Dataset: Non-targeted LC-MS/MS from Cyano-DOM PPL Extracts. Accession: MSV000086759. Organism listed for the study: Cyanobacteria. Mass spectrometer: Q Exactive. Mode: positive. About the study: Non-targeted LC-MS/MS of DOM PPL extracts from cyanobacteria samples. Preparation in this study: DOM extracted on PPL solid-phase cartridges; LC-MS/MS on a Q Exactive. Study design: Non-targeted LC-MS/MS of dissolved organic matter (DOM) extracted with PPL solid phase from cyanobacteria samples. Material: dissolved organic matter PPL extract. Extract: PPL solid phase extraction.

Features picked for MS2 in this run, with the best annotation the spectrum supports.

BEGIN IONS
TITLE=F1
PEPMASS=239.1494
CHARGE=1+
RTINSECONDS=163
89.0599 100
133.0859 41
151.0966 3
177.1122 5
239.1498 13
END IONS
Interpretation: Composition C10H23O6+; not identified further. Likely class: Organooxygen compounds. Estimated probability 1.00.
Peak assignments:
  89.0599 = C4H9O2+
  133.0859 = C6H13O3+
  177.1122 = C8H17O4+ loss of C2H6O2
  239.1498 = C10H23O6+ precursor

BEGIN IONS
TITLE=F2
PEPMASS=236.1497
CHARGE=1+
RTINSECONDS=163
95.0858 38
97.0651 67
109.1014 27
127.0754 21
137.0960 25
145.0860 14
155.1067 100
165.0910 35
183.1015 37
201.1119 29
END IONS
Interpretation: C10H22NO5+; most likely C10H18O5 as [M+NH4]+. No structure assigned. Estimated probability 0.98.
Peak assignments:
  95.0858 = C7H11+
  97.0651 = C6H9O+
  109.1014 = C8H13+
  127.0754 = C7H11O2+
  137.0960 = C9H13O+ loss of CH9NO4
  145.0860 = C7H13O3+ loss of C3H9NO2
  155.1067 = C9H15O2+ loss of CH7NO3
  165.0910 = C10H13O2+ loss of H9NO3
  183.1015 = C10H15O3+ loss of 2 H2O + NH3
  201.1119 = C10H17O4+ loss of H2O + NH3

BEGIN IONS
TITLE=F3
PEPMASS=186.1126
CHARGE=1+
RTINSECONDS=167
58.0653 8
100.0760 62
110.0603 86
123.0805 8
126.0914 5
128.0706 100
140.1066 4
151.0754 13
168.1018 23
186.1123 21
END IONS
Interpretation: Composition C9H16NO3+; not identified further. Estimated probability 1.00.
Peak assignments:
  58.0653 = C3H8N+
  100.0760 = C5H10NO+ loss of C4H6O2
  110.0603 = C6H8NO+ loss of C3H8O2
  123.0805 = C8H11O+ loss of CH5NO2
  126.0914 = C7H12NO+ loss of C2H4O2
  128.0706 = C6H10NO2+ loss of C3H6O
  140.1066 = C8H14NO+ loss of CH2O2
  151.0754 = C9H11O2+ loss of H2O + NH3
  168.1018 = C9H14NO2+ loss of H2O
  186.1123 = C9H16NO3+ precursor

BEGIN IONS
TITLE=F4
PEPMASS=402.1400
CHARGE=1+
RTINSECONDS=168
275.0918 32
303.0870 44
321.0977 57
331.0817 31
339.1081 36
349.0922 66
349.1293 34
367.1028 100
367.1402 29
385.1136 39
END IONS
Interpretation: Composition C17H24NO10+; not identified further. Estimated probability 1.00.
Peak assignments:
  275.0918 = C15H15O5+
  303.0870 = C16H15O6+ loss of CH9NO4
  321.0977 = C16H17O7+ loss of CH7NO3
  331.0817 = C17H15O7+ loss of H9NO3
  339.1081 = C16H19O8+ loss of CH5NO2
  349.0922 = C17H17O8+ loss of 2 H2O + NH3
  367.1028 = C17H19O9+ loss of H2O + NH3
  385.1136 = C17H21O10+ loss of NH3

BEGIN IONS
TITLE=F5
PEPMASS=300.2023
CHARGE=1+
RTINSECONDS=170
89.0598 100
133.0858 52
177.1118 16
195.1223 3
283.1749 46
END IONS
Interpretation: Best structure, with high confidence: Hexaethylene glycol, OCCOCCOCCOCCOCCOCCO (C12H26O7, [M+NH4]+). Likely class: Organooxygen compounds. Estimated probability 0.95.
Peak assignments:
  89.0598 = C4H9O2+ (*CCOCCO)
  133.0858 = C6H13O3+ (*CCOCCOCCO)
  283.1749 = C12H27O7+ loss of NH3
Ranked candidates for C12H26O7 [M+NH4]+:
  Hexaethylene glycol, OCCOCCOCCOCCOCCOCCO (95%)
  none of these (5%)

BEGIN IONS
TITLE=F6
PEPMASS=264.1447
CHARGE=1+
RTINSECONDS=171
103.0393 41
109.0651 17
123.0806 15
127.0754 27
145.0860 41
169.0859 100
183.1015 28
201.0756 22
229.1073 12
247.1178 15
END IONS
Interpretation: Composition C11H22NO6+; not identified further. Estimated probability 0.99.
Peak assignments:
  103.0393 = C4H7O3+
  109.0651 = C7H9O+
  123.0806 = C8H11O+
  127.0754 = C7H11O2+
  145.0860 = C7H13O3+
  169.0859 = C9H13O3+ loss of C2H9NO3
  183.1015 = C10H15O3+ loss of CH7NO3
  201.0756 = C9H13O5+ loss of C2H9NO
  229.1073 = C11H17O5+ loss of H2O + NH3
  247.1178 = C11H19O6+ loss of NH3

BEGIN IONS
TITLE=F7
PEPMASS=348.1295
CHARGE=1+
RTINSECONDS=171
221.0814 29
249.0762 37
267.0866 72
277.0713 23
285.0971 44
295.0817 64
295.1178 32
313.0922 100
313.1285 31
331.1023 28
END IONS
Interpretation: C14H22NO9+; most likely C14H18O9 as [M+NH4]+. No structure assigned. Estimated probability 0.99.
Peak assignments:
  221.0814 = C12H13O4+
  249.0762 = C13H13O5+ loss of CH9NO4
  267.0866 = C13H15O6+ loss of CH7NO3
  277.0713 = C14H13O6+ loss of H9NO3
  285.0971 = C13H17O7+ loss of CH5NO2
  295.0817 = C14H15O7+ loss of 2 H2O + NH3
  313.0922 = C14H17O8+ loss of H2O + NH3
  331.1023 = C14H19O9+ loss of NH3

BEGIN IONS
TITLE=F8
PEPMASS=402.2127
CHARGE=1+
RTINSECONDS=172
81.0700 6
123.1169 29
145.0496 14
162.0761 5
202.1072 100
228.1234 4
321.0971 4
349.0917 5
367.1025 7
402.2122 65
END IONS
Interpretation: C19H32NO8+; most likely C19H31NO8 as [M+H]+. No structure assigned. Estimated probability 0.95.
Peak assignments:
  81.0700 = C6H9+
  123.1169 = C9H15+
  145.0496 = C6H9O4+
  162.0761 = C6H12NO4+
  202.1072 = C9H16NO4+
  228.1234 = C11H18NO4+
  402.2122 = C19H32NO8+ precursor
Ranked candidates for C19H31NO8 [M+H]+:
  CC1(C)CC(OC(=O)CCC(=O)O)CC(C)(C)N1CCOC(=O)CCC(=O)O (in silico) (22%)
  none of these (78%)
